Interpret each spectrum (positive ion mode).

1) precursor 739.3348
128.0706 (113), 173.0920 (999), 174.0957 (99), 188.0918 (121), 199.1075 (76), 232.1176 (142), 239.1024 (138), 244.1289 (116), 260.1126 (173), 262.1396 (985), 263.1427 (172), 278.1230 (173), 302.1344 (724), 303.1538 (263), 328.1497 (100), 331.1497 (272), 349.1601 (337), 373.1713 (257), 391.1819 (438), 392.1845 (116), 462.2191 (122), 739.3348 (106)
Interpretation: Unknown. It comes off at 8.2 min.

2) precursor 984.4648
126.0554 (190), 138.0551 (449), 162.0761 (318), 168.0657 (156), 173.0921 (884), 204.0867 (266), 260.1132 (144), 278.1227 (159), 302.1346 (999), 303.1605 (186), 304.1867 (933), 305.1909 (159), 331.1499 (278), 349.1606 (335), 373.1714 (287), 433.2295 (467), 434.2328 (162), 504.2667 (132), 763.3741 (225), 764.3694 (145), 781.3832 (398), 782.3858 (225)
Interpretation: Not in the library, but it fragments like (NAG)(NAM)[r]-AemA (CC(=O)NC(CO)C(OC(C)C(=O)NC(C)C(=O)NC(CCC(=O)NC(CCCC(N)C(=O)O)C(=O)NC(C)C(=O)O)C(=O)O)C(OC1OC(CO)C(O)C(O)C1NC(C)=O)C(O)CO) offset by +42.0470 = +C3H6. That gives C40H69N7O21 ([M+H]+). Treat the relationship as a lead only. It comes off at 18.4 min.
Annotated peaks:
- 126.0554 C6H8NO2+
- 138.0551 C7H8NO2+
- 173.0921 C7H13N2O3+
- 204.0867 C8H14NO5+
- 260.1132 C11H18NO6+
- 302.1346 C12H20N3O6+
- 304.1867 C13H26N3O5+

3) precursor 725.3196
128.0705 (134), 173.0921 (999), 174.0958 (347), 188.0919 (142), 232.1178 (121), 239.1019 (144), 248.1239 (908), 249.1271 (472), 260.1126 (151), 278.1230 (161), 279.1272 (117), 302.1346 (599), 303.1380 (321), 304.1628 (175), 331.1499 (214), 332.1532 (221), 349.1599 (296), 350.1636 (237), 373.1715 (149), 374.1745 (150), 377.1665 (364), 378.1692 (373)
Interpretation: Not annotated. It comes off at 7.5 min.

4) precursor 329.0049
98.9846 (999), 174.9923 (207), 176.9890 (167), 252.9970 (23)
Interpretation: Likely formula C10H14N2O4S2 ([M+K]+, ion C10H14KN2O4S2+). Likely class: Benzene and substituted derivatives. It comes off at 10.6 min.
Annotated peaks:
- 98.9846 C2H4KO2+
- 176.9890 C6H6KN2S+

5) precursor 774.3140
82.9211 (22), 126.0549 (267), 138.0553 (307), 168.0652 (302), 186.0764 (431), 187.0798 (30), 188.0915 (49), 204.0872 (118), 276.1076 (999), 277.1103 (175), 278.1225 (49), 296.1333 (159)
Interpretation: Not annotated. It comes off at 8.7 min.

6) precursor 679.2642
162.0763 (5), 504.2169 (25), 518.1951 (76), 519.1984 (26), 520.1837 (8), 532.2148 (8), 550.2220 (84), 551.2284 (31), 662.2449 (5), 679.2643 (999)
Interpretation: No annotation. It comes off at 7.2 min.

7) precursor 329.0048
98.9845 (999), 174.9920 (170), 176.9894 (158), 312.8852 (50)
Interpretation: Likely formula C10H14N2O4S2 ([M+K]+, ion C10H14KN2O4S2+). Likely class: Benzene and substituted derivatives. It comes off at 7.7 min.
Annotated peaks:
- 98.9845 C2H4KO2+
- 176.9894 C6H6KN2S+

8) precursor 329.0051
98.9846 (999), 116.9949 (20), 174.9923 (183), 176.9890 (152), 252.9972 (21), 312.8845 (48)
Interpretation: Likely formula C10H14N2O4S2 ([M+K]+, ion C10H14KN2O4S2+). Likely class: Benzene and substituted derivatives. It comes off at 8.9 min.
Annotated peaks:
- 98.9846 C2H4KO2+
- 176.9890 C6H6KN2S+

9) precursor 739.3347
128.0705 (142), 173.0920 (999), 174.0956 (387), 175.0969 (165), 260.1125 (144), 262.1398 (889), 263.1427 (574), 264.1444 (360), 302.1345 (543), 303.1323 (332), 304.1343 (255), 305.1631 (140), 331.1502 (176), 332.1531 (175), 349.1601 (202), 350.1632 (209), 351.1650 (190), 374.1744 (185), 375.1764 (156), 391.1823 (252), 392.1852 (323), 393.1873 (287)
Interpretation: No confident match or formula. It comes off at 9.7 min.

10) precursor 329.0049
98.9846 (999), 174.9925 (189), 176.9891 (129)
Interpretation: Likely formula C10H14N2O4S2 ([M+K]+, ion C10H14KN2O4S2+). Likely class: Benzene and substituted derivatives. It comes off at 9.4 min.
Annotated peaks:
- 98.9846 C2H4KO2+
- 176.9891 C6H6KN2S+

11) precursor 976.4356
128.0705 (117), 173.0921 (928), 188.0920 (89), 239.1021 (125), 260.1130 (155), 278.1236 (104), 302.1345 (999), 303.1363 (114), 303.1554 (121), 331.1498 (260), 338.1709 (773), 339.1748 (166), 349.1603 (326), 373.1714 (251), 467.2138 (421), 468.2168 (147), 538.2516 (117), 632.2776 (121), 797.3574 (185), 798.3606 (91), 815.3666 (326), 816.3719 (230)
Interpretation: No annotation. It comes off at 18.8 min.

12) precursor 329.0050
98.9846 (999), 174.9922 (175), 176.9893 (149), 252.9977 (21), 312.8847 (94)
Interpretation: Likely formula C10H14N2O4S2 ([M+K]+, ion C10H14KN2O4S2+). Likely class: Benzene and substituted derivatives. It comes off at 7.9 min.
Annotated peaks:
- 98.9846 C2H4KO2+
- 176.9893 C6H6KN2S+

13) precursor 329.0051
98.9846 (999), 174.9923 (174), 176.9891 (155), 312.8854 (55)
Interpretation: Likely formula C10H14N2O4S2 ([M+K]+, ion C10H14KN2O4S2+). Likely class: Benzene and substituted derivatives. It comes off at 8.7 min.
Annotated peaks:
- 98.9846 C2H4KO2+
- 176.9891 C6H6KN2S+

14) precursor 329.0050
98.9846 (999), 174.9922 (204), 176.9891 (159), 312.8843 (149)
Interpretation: Likely formula C10H14N2O4S2 ([M+K]+, ion C10H14KN2O4S2+). Likely class: Benzene and substituted derivatives. It comes off at 7.0 min.
Annotated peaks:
- 98.9846 C2H4KO2+
- 176.9891 C6H6KN2S+

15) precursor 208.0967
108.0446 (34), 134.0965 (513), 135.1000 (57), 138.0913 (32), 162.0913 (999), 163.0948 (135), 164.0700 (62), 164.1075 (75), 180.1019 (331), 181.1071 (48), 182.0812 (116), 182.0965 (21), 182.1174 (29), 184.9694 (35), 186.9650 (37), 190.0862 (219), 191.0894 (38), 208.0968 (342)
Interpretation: Composition C11H14NO3+; not identified further. It comes off at 7.5 min.
Annotated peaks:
- 134.0965 C9H12N+
- 162.0913 C10H12NO+
- 164.1075 C10H14NO+
- 180.1019 C10H14NO2+
- 182.0812 C9H12NO3+
- 190.0862 C11H12NO2+
- 208.0968 C11H14NO3+ precursor

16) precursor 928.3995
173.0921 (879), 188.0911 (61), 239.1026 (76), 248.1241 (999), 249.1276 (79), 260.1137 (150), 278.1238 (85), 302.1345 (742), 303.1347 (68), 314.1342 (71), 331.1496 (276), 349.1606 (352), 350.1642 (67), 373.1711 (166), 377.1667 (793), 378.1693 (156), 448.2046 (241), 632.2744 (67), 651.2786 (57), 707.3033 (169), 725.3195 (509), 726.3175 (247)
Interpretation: Unknown. It comes off at 7.3 min.

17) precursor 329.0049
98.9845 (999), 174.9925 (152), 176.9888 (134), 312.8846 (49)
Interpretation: Likely formula C10H14N2O4S2 ([M+K]+, ion C10H14KN2O4S2+). Likely class: Benzene and substituted derivatives. It comes off at 8.6 min.
Annotated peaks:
- 98.9845 C2H4KO2+
- 176.9888 C6H6KN2S+

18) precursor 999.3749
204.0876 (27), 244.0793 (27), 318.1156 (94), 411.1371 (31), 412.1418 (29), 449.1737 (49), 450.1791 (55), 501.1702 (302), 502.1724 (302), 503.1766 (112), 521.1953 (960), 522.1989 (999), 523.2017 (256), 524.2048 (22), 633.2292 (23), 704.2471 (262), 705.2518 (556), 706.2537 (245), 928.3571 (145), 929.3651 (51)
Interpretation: Unknown. It comes off at 9.6 min.

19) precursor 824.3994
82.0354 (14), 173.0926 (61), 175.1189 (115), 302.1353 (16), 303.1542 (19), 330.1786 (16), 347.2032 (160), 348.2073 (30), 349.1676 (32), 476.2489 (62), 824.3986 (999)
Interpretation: Unassigned. It comes off at 7.9 min.

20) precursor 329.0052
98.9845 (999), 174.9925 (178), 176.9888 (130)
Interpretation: Likely formula C10H14N2O4S2 ([M+K]+, ion C10H14KN2O4S2+). Likely class: Benzene and substituted derivatives. It comes off at 10.7 min.
Annotated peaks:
- 98.9845 C2H4KO2+
- 176.9888 C6H6KN2S+

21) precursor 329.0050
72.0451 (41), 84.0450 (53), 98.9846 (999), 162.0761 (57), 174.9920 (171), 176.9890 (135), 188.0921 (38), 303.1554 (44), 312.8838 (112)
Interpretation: Likely formula C10H14N2O4S2 ([M+K]+, ion C10H14KN2O4S2+). Likely class: Benzene and substituted derivatives. It comes off at 7.3 min.
Annotated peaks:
- 72.0451 C3H6NO+
- 84.0450 C4H6NO+
- 98.9846 C2H4KO2+
- 162.0761 C6H12NO4+
- 176.9890 C6H6KN2S+

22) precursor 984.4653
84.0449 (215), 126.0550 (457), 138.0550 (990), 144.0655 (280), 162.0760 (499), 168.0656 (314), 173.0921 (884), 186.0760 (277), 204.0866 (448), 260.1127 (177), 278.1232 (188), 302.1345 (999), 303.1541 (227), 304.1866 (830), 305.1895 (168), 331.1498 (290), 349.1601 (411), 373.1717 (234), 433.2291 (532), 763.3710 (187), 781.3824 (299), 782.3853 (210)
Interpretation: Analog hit: (NAG)(NAM)[r]-AemA | CC(=O)NC(CO)C(OC(C)C(=O)NC(C)C(=O)NC(CCC(=O)NC(CCCC(N)C(=O)O)C(=O)NC(C)C(=O)O)C(=O)O)C(OC1OC(CO)C(O)C(O)C1NC(C)=O)C(O)CO | [M+H]+ | delta +42.0470 | +C3H6. That gives C40H69N7O21 ([M+H]+). The formula is firmer than the structure. It comes off at 18.7 min.
Annotated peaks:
- 126.0550 C6H8NO2+
- 138.0550 C7H8NO2+
- 144.0655 C6H10NO3+
- 173.0921 C7H13N2O3+
- 186.0760 C8H12NO4+
- 204.0866 C8H14NO5+
- 260.1127 C11H18NO6+
- 278.1232 C11H20NO7+
- 302.1345 C12H20N3O6+
- 303.1541 C11H21N5O5+•
- 304.1866 C13H26N3O5+

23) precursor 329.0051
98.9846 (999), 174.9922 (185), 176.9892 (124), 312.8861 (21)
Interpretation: Likely formula C10H14N2O4S2 ([M+K]+, ion C10H14KN2O4S2+). Likely class: Benzene and substituted derivatives. It comes off at 10.5 min.
Annotated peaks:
- 98.9846 C2H4KO2+
- 176.9892 C6H6KN2S+

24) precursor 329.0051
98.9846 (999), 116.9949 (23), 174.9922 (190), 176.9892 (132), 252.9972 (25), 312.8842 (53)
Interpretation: Likely formula C10H14N2O4S2 ([M+K]+, ion C10H14KN2O4S2+). Likely class: Benzene and substituted derivatives. It comes off at 8.8 min.
Annotated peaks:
- 98.9846 C2H4KO2+
- 176.9892 C6H6KN2S+

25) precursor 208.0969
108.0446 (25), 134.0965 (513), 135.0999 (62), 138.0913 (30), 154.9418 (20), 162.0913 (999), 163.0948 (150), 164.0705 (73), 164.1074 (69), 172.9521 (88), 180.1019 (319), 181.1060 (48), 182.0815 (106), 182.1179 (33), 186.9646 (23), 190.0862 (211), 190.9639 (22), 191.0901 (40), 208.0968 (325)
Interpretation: Composition C11H14NO3+; not identified further. It comes off at 7.0 min.
Annotated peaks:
- 134.0965 C9H12N+
- 162.0913 C10H12NO+
- 164.0705 C9H10NO2+
- 164.1074 C10H14NO+
- 180.1019 C10H14NO2+
- 182.0815 C9H12NO3+
- 190.0862 C11H12NO2+
- 208.0968 C11H14NO3+ precursor

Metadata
Source: Clostridium difficile
Instrument: UHPLC dionex 3000- qExactive Focus
Strain: 630Δerm
Material: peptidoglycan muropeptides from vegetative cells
Medium: sporulation medium
Time: 6 h exponential growth
Title: 2020 LCMS CdifficilePGs deacetylation
Repository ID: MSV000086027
